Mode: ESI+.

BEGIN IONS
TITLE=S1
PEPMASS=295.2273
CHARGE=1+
79.0548 32 C6H7+
81.0703 48 C6H9+
91.0548 47 C7H7+
93.0701 63 C7H9+
95.0493 20 C6H7O+
95.0861 58 C7H11+
97.1009 19 C7H13+ (C11H18O3 lost)
99.0814 21 C6H11O+ (C12H20O2 lost)
105.0693 40 C8H9+ (C10H22O3 lost)
107.0860 44 C8H11+ (C10H20O3 lost)
109.1017 31 C8H13+ (C10H18O3 lost)
111.0810 20 C7H11O+ (C11H20O2 lost)
119.0860 51 C9H11+ (C9H20O3 lost)
121.1012 36 C9H13+ (C9H18O3 lost)
125.0957 19 C8H13O+ (C10H18O2 lost)
133.1011 54 C10H13+ (C8H18O3 lost)
135.1173 22 C10H15+ (C8H16O3 lost)
145.0999 21
147.1168 51 C11H15+ (C7H16O3 lost)
149.1337 29 C11H17+ (C7H14O3 lost)
151.1116 100 C10H15O+ (C8H16O2 lost)
161.1322 27 C12H17+ (C6H14O3 lost)
163.1121 41 C11H15O+ (C7H16O2 lost)
165.1276 60 C11H17O+ (C7H14O2 lost)
221.0720 53
249.0666 33
277.2168 53 C18H29O2+ (H2O lost)
281.0553 27
END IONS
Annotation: Ion C18H31O3+, likely [M+H]+ of C18H30O3; structure open. RT = 5.1 min

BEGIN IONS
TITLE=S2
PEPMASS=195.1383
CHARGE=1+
77.0393 17 C6H5+ (C6H14O2 lost)
79.0547 68 C6H7+ (C6H12O2 lost)
80.0576 6
81.0703 78 C6H9+ (C6H10O2 lost)
83.0485 6 C5H7O+ (C7H12O lost)
91.0544 100 C7H7+ (C5H12O2 lost)
92.0592 10
93.0700 47 C7H9+ (C5H10O2 lost)
95.0499 6 C6H7O+ (C6H12O lost)
95.0848 26 C7H11+ (C5H8O2 lost)
105.0705 38 C8H9+ (C4H10O2 lost)
107.0502 7 C7H7O+ (C5H12O lost)
107.0853 28 C8H11+ (C4H8O2 lost)
110.9738 8
117.0707 21 C9H9+ (C3H10O2 lost)
119.0865 7 C9H11+ (C3H8O2 lost)
121.1071 7
123.1169 5 C9H15+ (C3H4O2 lost)
129.0728 7
131.0850 32 C10H11+ (C2H8O2 lost)
132.0919 5
133.1014 21 C10H13+ (C2H6O2 lost)
135.0808 7 C9H11O+ (C3H8O lost)
135.1158 6
136.1228 6
149.1315 8
157.0172 6
159.1179 6 C12H15+ (2 H2O lost)
END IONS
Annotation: The ion is C12H19O2+. RT = 5.2 min

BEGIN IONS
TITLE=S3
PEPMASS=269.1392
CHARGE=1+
91.0559 5
105.0706 6 C8H9+ (C6H12O5 lost)
107.0877 5
109.1023 5 C8H13+ (C6H8O5 lost)
110.0715 4
123.0445 37 C7H7O2+ (C7H14O3 lost)
123.0813 18 C8H11O+ (C6H10O4 lost)
131.0853 11 C10H11+ (C4H10O5 lost)
135.0810 10 C9H11O+ (C5H10O4 lost)
137.0613 4
143.0877 3
145.0663 3
145.1014 16 C11H13+ (C3H8O5 lost)
149.0601 6 C9H9O2+ (C5H12O3 lost)
149.0965 100 C10H13O+ (C4H8O4 lost)
150.0997 14
161.0963 10 C11H13O+ (C3H8O4 lost)
162.1003 4
163.1142 13
181.0905 4
191.1053 14
192.1092 4
205.1235 6 C13H17O2+ (CH2O2 + H2O lost)
207.1027 16 C12H15O3+ (C2H6O2 lost)
209.1171 66 C12H17O3+ (C2H4O2 lost)
210.1206 6
END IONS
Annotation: Ion C14H21O5+, likely [M+H]+ of C14H20O5; structure open. RT = 5.2 min.
Candidates for C14H20O5 [M+H]+, with the chance of each: 3,4-dimethyl-5-carboxyethyl-2-furanpentanoic acid, Cc1c(CCCCC(=O)O)oc(CCC(=O)O)c1C, p=0.38 | CC(=O)C1CCC(C)C2CCC3(C)OOC12C(=O)O3, p=0.10 | 2-[2-(carboxymethyl)-5-hydroxy-2-adamantyl]acetic acid, O=C(O)CC1(CC(=O)O)C2CC3CC1CC(O)(C3)C2, p=0.05 | CC1CCC2CC(=O)OC3OC4(C)CCC1C23OO4, p=0.04 | other, p=0.43

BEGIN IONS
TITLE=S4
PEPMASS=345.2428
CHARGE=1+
81.0700 12 C6H9+
105.0698 25 C8H9+
107.0850 17 C8H11+
109.1009 8 C8H13+
119.0855 11 C9H11+
121.1015 100 C9H13+
122.1046 12
123.0809 16 C8H11O+
131.0841 12
133.1016 30 C10H13+
135.0808 10 C9H11O+
135.1176 8 C10H15+
145.1024 12 C11H13+
147.1156 8
161.1335 7 C12H17+ (C10H16O3 lost)
163.1114 11 C11H15O+ (C11H18O2 lost)
165.1279 7 C11H17O+ (C11H16O2 lost)
171.1196 7
173.1336 17 C13H17+ (C9H16O3 lost)
175.1104 7
179.1431 20 C12H19O+ (C10H14O2 lost)
185.1305 7
189.1277 25 C13H17O+ (C9H16O2 lost)
197.1321 9 C15H17+ (C7H16O3 lost)
203.1430 11 C14H19O+ (C8H14O2 lost)
207.1380 21 C13H19O2+ (C9H14O lost)
240.2328 25
345.2421 21 C22H33O3+ (precursor)
END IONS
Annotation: The ion is C22H33O3+. RT = 5.4 min

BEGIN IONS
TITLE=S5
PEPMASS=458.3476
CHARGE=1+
85.0286 30 C4H5O2+
125.0973 7 C8H13O+
129.0990 5
144.1036 11
251.2380 10 C17H31O+
297.2477 7
315.2546 25 C18H35O4+ (C7H13NO2 lost)
316.2584 6
353.2718 8 C24H35NO+•
395.1599 6
456.2097 5
458.3474 100 C25H48NO6+ (precursor)
END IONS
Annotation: acylcarnitine; CAR 18:1;O2; C25H47NO6; [M+H]+. The places of the oxygens and of any double bond are not determined. RT = 5.7 min

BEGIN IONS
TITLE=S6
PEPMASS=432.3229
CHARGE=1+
96.0701 7
109.0767 20 C6H9N2+
123.1211 5
126.1032 27 C6H12N3+
131.0842 5
153.0665 20 C7H9N2O2+
170.0931 40 C7H12N3O2+
252.1036 9
388.3307 31
389.3322 7
432.3214 100 C25H42N3O3+ (precursor)
END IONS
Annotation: Ion C25H42N3O3+, likely [M+H]+ of C25H41N3O3; structure open. Likely class: Carboxylic acids and derivatives. RT = 6.0 min

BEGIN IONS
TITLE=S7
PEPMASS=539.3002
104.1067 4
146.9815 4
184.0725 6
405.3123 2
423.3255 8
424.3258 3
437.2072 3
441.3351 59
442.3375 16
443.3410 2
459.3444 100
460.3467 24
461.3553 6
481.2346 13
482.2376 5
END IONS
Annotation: Unknown. RT = 6.2 min

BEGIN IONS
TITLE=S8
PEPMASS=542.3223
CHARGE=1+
86.0967 4 C5H12N+
104.1073 30 C5H14NO+
105.1114 2
146.9822 21 C2H5NaO4P+
164.9908 1
184.0722 2
337.2749 10 C21H37O3+
338.2798 3
359.2541 1
439.2227 3
440.2248 1
483.2483 100 C23H41NaO7P+ (C3H9N lost)
484.2524 25
485.2550 4
542.3203 15 C26H50NNaO7P+ (precursor)
END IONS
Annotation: Ion C26H50NNaO7P+, likely [M+Na]+ of C26H50NO7P; structure open. Likely class: Glycerophospholipids. RT = 6.5 min

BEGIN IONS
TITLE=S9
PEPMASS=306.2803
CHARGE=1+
95.0860 5 C7H11+
98.0605 13 C5H8NO+
306.2795 100 C20H36NO+ (precursor)
END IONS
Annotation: The ion is C20H36NO+. RT = 6.7 min

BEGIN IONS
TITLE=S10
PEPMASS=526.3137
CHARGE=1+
85.1030 7
88.0383 6
95.0860 2
98.9843 8 H4O4P+
106.0492 4 C3H8NO3+
109.1011 3
155.0104 16 C3H8O5P+
173.0221 9 C3H10O6P+
184.0747 8 C5H15NO4P+
198.9749 22
341.3054 100 C21H41O3+ (C3H8NO6P lost)
342.3101 25
354.2969 12
355.3033 3
421.2700 4
437.2034 27
438.2068 3
END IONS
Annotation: The ion is C24H49NO9P+. Likely class: Glycerophospholipids. RT = 7.7 min

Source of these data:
Source: Kyphosus
Acquired on: maXis
Method: polar C18, ESI positive, DDA, maXis HD
Material: gut digesta
Extract: 50% MeOH/H2O
Gut section: hindgut 1
Data set: Fishgut Samples from Kona June 2019
